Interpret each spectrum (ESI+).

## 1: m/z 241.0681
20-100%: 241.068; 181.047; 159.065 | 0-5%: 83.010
[M+Na]+ of C9H14O6: triacetin, CC(=O)OCC(COC(C)=O)OC(C)=O, or an isomer much like it. Class: Glycerolipids. (p = 0.96). Eluted at 0.0 min.
Peak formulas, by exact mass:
83.010: C2H4NaO2+
159.065: C7H11O4+ loss of C2H3NaO2
181.047: C7H10NaO4+ loss of C2H4O2
241.068: precursor
Possible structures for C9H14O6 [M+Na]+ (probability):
45% triacetin, CC(=O)OCC(COC(C)=O)OC(C)=O
55% something else

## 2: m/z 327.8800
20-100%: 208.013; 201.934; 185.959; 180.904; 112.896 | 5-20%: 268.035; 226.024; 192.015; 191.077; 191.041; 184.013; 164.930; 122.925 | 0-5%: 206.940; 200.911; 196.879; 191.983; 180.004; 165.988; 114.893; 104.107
No annotation. Eluted at 0.2 min.

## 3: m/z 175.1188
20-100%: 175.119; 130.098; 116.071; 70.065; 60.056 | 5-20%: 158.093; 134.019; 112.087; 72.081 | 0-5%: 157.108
Putatively Arginine (C6H14N4O2, [M+H]+): N=C(N)NCCCC(N)C(=O)O. (Carboxylic acids and derivatives). Eluted at 0.2 min.
Peak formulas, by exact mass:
70.065: C4H8N+
72.081: C4H10N+
112.087: C5H10N3+ loss of CH5NO2
116.071: C5H10NO2+ (*CCCC(N)C(=O)O)
130.098: C5H12N3O+ loss of CH3NO
157.108: C6H13N4O+ loss of H2O
158.093: C6H12N3O2+ loss of NH3
175.119: precursor

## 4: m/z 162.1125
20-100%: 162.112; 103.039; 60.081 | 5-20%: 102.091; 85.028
Ion formula C7H16NO3+; adduct and structure open. (p = 1.00). Eluted at 0.2 min.
Peak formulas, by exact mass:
60.081: C3H10N+
85.028: C4H5O2+ loss of C3H11NO
102.091: C5H12NO+ loss of C2H4O2
103.039: C4H7O3+ loss of C3H9N
162.112: precursor

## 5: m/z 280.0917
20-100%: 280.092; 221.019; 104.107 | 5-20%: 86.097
C8H20NO6P, seen as [M+Na]+; assigned to Glycero-3-phosphocholine, C[N+](C)(C)CCOP(=O)([O-])OCC(O)CO. Class: Glycerophospholipids. (p = 0.98). Eluted at 0.2 min.
Peak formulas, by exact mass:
86.097: C5H12N+
104.107: C5H14NO+ choline
221.019: C5H11NaO6P+ (*CCOP(=O)([O-])OCC(O)CO)
280.092: precursor
Possible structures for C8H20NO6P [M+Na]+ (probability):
98% Glycero-3-phosphocholine, C[N+](C)(C)CCOP(=O)([O-])OCC(O)CO
2% something else

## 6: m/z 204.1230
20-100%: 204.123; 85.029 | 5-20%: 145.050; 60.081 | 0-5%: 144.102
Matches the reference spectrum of Acetylcarnitine. Formula C9H18NO4, ion [M]+, structure CC(=O)OC(CC(=O)O)C[N+](C)(C)C. Shorthand CAR 2:0. Class: Lipids and lipid-like molecules / Fatty Acyls. Eluted at 0.3 min.
Peak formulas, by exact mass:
60.081: C3H10N+ protonated trimethylamine
85.029: C4H5O2+ acylcarnitine marker
144.102: C7H14NO2+ loss of C2H4O2
145.050: C6H9O4+ (*CC(CC(=O)O)OC(C)=O)
204.123: precursor

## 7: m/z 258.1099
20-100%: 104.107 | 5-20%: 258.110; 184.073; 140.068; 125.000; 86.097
[M+H]+, C8H20NO6P, C[N+](C)(C)CCOP(=O)([O-])OCC(O)CO, Glycero-3-phosphocholine [level 2] Isomers are not excluded. Compound class: Glycerophospholipids. Eluted at 0.3 min.
Peak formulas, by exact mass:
86.097: C5H12N+
104.107: C5H14NO+
125.000: C2H6O4P+
184.073: C5H15NO4P+ loss of C3H6O2
258.110: precursor

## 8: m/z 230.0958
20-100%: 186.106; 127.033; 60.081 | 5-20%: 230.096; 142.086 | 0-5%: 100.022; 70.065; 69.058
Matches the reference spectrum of Ergothioneine. Formula C9H15N3O2S, ion [M+H]+, structure C[N+](C)(C)C(Cc1c[nH]c(=S)[nH]1)C(=O)[O-]. No standard was run, so an isomer is possible. (Carboxylic acids and derivatives). Eluted at 0.3 min.
Peak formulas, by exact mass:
60.081: C3H10N+ protonated trimethylamine
100.022: C4H6NS+
127.033: C5H7N2S+
186.106: C8H16N3S+ loss of CO2
230.096: precursor

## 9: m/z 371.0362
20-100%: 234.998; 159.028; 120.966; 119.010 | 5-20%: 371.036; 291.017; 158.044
[M+Na]+, C10H13N4O8P, O=P(O)(O)OCC1OC(n2cnc3c(O)ncnc32)C(O)C1O, Inosine-5'-monophosphate [level 2]. Compound class: Purine nucleotides. Eluted at 0.3 min.
Peak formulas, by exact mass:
119.010: C5H4NaO2+
371.036: precursor

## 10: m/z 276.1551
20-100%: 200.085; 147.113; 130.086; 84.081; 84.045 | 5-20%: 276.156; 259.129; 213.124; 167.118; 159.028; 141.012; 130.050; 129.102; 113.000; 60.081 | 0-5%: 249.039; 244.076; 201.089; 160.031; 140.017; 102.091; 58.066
[M+H]+ of C11H21N3O5; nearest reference NC(CCCCNC(=O)CCC(N)C(=O)O)C(=O)O, or a close isomer. (Carboxylic acids and derivatives). Eluted at 0.3 min.
Peak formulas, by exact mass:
84.045: C4H6NO+
84.081: C5H10N+
102.091: C5H12NO+
129.102: C6H13N2O+
130.050: C5H8NO3+
130.086: C6H12NO2+
147.113: C6H15N2O2+
167.118: C9H15N2O+
213.124: C10H17N2O3+ loss of CH5NO2
259.129: C11H19N2O5+ loss of NH3
276.156: precursor

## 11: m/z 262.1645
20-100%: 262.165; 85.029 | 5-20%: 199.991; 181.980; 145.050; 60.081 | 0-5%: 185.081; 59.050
Level 3: CAR 5:0;O | C12H23NO5 | [M+H]+. Only the carbons, unsaturation and extra oxygens of the chain are known. Eluted at 0.3 min.
Peak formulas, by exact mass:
60.081: C3H10N+
85.029: C4H5O2+
145.050: C6H9O4+
262.165: precursor

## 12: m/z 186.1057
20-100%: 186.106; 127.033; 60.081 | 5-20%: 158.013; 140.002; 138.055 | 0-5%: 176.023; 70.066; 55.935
Ion formula C8H16N3S+; adduct and structure open. (p = 1.00). Eluted at 0.4 min.
Peak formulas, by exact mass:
60.081: C3H10N+
127.033: C5H7N2S+ loss of C3H9N
186.106: precursor
Possible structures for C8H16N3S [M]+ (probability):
26% C[N+](C)(C)CCc1c[nH]c(=S)[nH]1
74% something else

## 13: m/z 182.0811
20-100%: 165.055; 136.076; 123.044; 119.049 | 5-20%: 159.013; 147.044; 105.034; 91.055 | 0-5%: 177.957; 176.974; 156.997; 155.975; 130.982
Level 2: Tyrosine | C9H11NO3 | [M+H]+ | OC(=O)C(N)Cc1ccc(O)cc1 Stereochemistry is not determined. Belongs to Carboxylic acids and derivatives. Eluted at 0.4 min.
Peak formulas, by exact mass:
91.055: C7H7+ loss of C2H5NO3
119.049: C8H7O+ loss of CH5NO2
123.044: C7H7O2+ loss of C2H5NO
136.076: C8H10NO+ loss of CH2O2
147.044: C9H7O2+ loss of H2O + NH3
165.055: C9H9O3+ loss of NH3

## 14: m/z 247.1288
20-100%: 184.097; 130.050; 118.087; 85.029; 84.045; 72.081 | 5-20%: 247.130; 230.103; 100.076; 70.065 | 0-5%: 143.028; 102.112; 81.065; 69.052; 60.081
Likely formula C10H18N2O5 ([M+H]+, ion C10H19N2O5+). Class: Carboxylic acids and derivatives. (p = 0.96). Eluted at 0.4 min.
Peak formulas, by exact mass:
60.081: C3H10N+
70.065: C4H8N+
72.081: C4H10N+
84.045: C4H6NO+
85.029: C4H5O2+
100.076: C5H10NO+
118.087: C5H12NO2+
130.050: C5H8NO3+
184.097: C9H14NO3+ loss of CH5NO2
230.103: C10H16NO5+ loss of NH3
247.130: precursor
Possible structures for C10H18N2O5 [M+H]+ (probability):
47% gamma-glutamylvaline, CC(C)C(NC(=O)CCC(N)C(=O)O)C(=O)O
6% H-glu-val-oh, CC(C)C(NC(=O)C(N)CCC(=O)O)C(=O)O
5% 2-amino-5-[[(1S)-1-carboxybutyl]amino]-5-oxopentanoic acid, CCCC(NC(=O)CCC(N)C(=O)O)C(=O)O
42% something else

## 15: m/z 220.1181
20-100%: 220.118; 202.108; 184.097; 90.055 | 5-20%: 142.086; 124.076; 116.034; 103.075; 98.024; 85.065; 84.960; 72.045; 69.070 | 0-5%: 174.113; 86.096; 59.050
[M+H]+ of pantothenic acid (C9H17NO5); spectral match. CC(C)(CO)C(O)C(=O)NCCC(=O)O. Belongs to Organic oxygen compounds / Organooxygen compounds. Eluted at 0.5 min.
Peak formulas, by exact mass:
59.050: C3H7O+
69.070: C5H9+
72.045: C3H6NO+
85.065: C5H9O+
86.096: C5H12N+
90.055: C3H8NO2+
98.024: C4H4NO2+
103.075: C5H11O2+ (*C(O)C(C)(C)CO)
116.034: C4H6NO3+ (*C(=O)NCCC(=O)O)
124.076: C7H10NO+ loss of C2H8O4
142.086: C7H12NO2+ loss of C2H6O3
174.113: C8H16NO3+ loss of CH2O2
184.097: C9H14NO3+ loss of 2 H2O
202.108: C9H16NO4+ loss of H2O
220.118: precursor

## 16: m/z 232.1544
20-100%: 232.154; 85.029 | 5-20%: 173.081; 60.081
CAR 4:0, C11H21NO4, [M+H]+; acylcarnitine by its class-specific fragments. Eluted at 0.5 min.
Peak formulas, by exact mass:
60.081: C3H10N+
85.029: C4H5O2+
173.081: C8H13O4+ loss of C3H9N
232.154: precursor

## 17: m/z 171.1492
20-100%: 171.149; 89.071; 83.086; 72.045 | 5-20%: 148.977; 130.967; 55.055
Likely formula C9H18N2O ([M+H]+, ion C9H19N2O+). (p = 0.90). Eluted at 1.1 min.
Peak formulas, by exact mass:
55.055: C4H7+
72.045: C3H6NO+ loss of C6H13N
83.086: C6H11+ loss of C3H8N2O
89.071: C3H9N2O+ loss of C6H10
171.149: precursor
Possible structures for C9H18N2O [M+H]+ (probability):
28% 3-Cyclohexyl-1,1-dimethylurea, CN(C)C(=O)NC1CCCCC1
72% something else

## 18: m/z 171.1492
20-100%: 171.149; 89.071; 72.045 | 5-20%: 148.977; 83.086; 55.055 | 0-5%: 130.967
Likely formula C9H18N2O ([M+H]+, ion C9H19N2O+). (p = 0.90). Eluted at 1.7 min.
Peak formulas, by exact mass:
55.055: C4H7+
72.045: C3H6NO+ loss of C6H13N
83.086: C6H11+ loss of C3H8N2O
89.071: C3H9N2O+ loss of C6H10
171.149: precursor
Possible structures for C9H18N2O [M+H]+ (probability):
28% 3-Cyclohexyl-1,1-dimethylurea, CN(C)C(=O)NC1CCCCC1
72% something else

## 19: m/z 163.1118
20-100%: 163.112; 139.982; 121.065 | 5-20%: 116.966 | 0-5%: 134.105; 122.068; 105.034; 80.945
Likely formula C11H14O ([M+H]+, ion C11H15O+). (p = 0.90). Eluted at 2.6 min.
Peak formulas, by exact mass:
105.034: C7H5O+ loss of C4H10
121.065: C8H9O+ loss of C3H6
163.112: precursor
Possible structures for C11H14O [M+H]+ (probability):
44% 4'-Isopropylacetophenone, CC(=O)c1ccc(C(C)C)cc1
56% something else

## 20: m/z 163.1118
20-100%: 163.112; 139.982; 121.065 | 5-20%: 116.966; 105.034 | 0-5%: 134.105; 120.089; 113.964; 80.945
Likely formula C11H14O ([M+H]+, ion C11H15O+). (p = 0.90). Eluted at 3.1 min.
Peak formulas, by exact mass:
105.034: C7H5O+ loss of C4H10
121.065: C8H9O+ loss of C3H6
163.112: precursor
Possible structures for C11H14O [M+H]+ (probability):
44% 4'-Isopropylacetophenone, CC(=O)c1ccc(C(C)C)cc1
56% something else

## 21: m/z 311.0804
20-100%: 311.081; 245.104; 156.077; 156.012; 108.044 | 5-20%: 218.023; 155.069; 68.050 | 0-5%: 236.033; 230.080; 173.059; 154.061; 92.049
[M+H]+ of Sulfadimethoxine (C12H14N4O4S); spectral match. COc1cc(NS(=O)(=O)c2ccc(N)cc2)nc(OC)n1 Alternative with the same formula: Sulfadoxine (COc1ncnc(NS(=O)(=O)c2ccc(N)cc2)c1OC). (Benzene and substituted derivatives). Eluted at 3.5 min.
Peak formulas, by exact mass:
92.049: C6H6N+
108.044: C6H6NO+
154.061: C6H8N3O2+
156.012: C6H6NO2S+
156.077: C6H10N3O2+
218.023: C6H8N3O4S+ loss of C6H7N
245.104: C12H13N4O2+ loss of H2O2S
311.081: precursor

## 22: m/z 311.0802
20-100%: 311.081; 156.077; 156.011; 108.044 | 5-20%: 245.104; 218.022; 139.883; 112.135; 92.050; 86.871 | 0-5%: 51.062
C12H14N4O4S, seen as [M+H]+. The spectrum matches Sulfadimethoxine, COc1cc(NS(=O)(=O)c2ccc(N)cc2)nc(OC)n1 (MSI level 2). Belongs to Benzenoids / Benzene and substituted derivatives. Eluted at 4.0 min.
Peak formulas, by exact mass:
108.044: C6H6NO+
156.011: C6H6NO2S+ (*S(=O)(=O)c1ccc(N)cc1)
156.077: C6H10N3O2+ (*Nc1cc(OC)nc(OC)n1)
218.022: C6H8N3O4S+ (*S(=O)(=O)Nc1cc(OC)nc(OC)n1)
245.104: C12H13N4O2+ loss of H2O2S
311.081: precursor

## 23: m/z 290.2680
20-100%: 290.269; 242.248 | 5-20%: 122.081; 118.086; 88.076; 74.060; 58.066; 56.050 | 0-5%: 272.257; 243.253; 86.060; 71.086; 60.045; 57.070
Likely formula C16H35NO3 ([M+H]+, ion C16H36NO3+). Class: Organonitrogen compounds. (p = 0.90). Eluted at 5.0 min.
Peak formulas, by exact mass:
56.050: C3H6N+
57.070: C4H9+
58.066: C3H8N+
71.086: C5H11+
74.060: C3H8NO+
88.076: C4H10NO+
118.086: C5H12NO2+
122.081: C4H12NO3+
242.248: C15H32NO+ loss of CH4O2
290.269: precursor
Possible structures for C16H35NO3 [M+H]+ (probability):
49% N,N-bis(2-hydroxyethyl)dodecan-1-amine oxide, CCCCCCCCCCCC[N+]([O-])(CCO)CCO
51% something else

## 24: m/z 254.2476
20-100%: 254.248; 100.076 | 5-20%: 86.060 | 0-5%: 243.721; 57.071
Ion formula C16H32NO+; adduct and structure open. (p = 0.99). Eluted at 5.0 min.
Peak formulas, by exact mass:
57.071: C4H9+
86.060: C4H8NO+
100.076: C5H10NO+
254.248: precursor

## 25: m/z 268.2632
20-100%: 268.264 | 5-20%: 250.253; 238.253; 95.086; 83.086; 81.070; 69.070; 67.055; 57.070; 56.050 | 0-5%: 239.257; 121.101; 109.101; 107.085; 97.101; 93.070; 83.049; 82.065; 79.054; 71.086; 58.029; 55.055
Ion formula C17H34NO+; adduct and structure open. (p = 1.00). Eluted at 5.5 min.
Peak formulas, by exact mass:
55.055: C4H7+
56.050: C3H6N+
57.070: C4H9+
58.029: C2H4NO+
67.055: C5H7+
69.070: C5H9+
71.086: C5H11+
79.054: C6H7+
81.070: C6H9+
82.065: C5H8N+
83.049: C5H7O+
83.086: C6H11+
93.070: C7H9+
95.086: C7H11+
97.101: C7H13+
107.085: C8H11+
109.101: C8H13+
121.101: C9H13+
238.253: C16H32N+ loss of CH2O
250.253: C17H32N+ loss of H2O
268.264: precursor

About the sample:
Sample origin: Mus musculus
Instrument: Q Exactive
Preparation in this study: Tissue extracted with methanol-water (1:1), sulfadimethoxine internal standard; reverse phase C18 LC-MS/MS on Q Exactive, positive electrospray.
Extract: methanol-water (1:1)
Method: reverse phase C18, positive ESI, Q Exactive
Data set: ABX 3D Mouse Plates 1-16
Keywords: 3DMouse
